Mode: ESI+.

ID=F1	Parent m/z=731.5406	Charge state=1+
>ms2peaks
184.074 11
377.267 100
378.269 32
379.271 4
Ion formula C42H76NaO8+; adduct and structure open. (p = 0.94). Retention time: 8.0 min.

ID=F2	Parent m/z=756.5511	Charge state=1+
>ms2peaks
157.120 14
184.074 100 = C5H15NO4P+
201.120 12
204.088 11 = C8H14NO5+
233.173 14 = C12H25O4+
325.267 14
423.008 13
457.278 14
458.971 15
462.022 11
483.343 14 = C24H52O7P+
496.331 12
659.613 12
660.583 11
685.855 11
697.555 13 = C41H78O6P+
723.373 17
756.543 19
Fragments are those of a phosphatidylcholine. Mass fits PC 34:3, C42H78NO8P, as [M+H]+. Retention time: 7.6 min.

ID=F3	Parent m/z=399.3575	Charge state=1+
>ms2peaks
81.071 6
95.012 5 = C5H3O2+
95.087 6 = C7H11+
96.091 7
115.086 5 = C5H11N2O+
156.896 7
171.061 5
206.771 6
221.030 5
228.982 7
239.234 5
284.188 5
293.103 6
296.294 100 = C19H38NO+
297.300 16
297.352 5 = C21H45+
298.296 12
373.204 5
C23H47N2O3+; most likely C23H46N2O3 as [M+H]+. No structure assigned. Class: Carboxylic acids and derivatives. (p = 0.97). Retention time: 6.7 min.
Ranked candidates for C23H46N2O3 [M+H]+: pendecamaine, CCCCCCCCCCCCCCCC(=O)NCCC[N+](C)(C)CC(=O)[O-], p=50%; something else, p=50%

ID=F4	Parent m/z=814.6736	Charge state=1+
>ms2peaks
77.968 7
96.091 7
184.074 100 = C5H15NO4P+
185.076 21
187.083 8
207.995 6
247.243 8 = C18H31+
252.265 7
264.269 25 = C18H34N+
266.275 7
280.313 7
282.274 14
616.600 12
617.605 18 = C45H77+
634.603 13
636.609 7 = C44H78NO+
756.544 7
796.675 13
Formula only (level 4): ion C47H93NO7P+; adduct uncertain. Retention time: 10.0 min.

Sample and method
Species named by the depositors: Homo sapiens
Acquired on: maXis
Preparation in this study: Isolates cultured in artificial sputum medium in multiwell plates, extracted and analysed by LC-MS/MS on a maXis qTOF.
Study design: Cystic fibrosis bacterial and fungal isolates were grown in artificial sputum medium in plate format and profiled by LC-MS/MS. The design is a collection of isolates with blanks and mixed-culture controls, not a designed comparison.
Medium: artificial sputum medium
Material: culture
Project: CF Strains ASM Media
Accession: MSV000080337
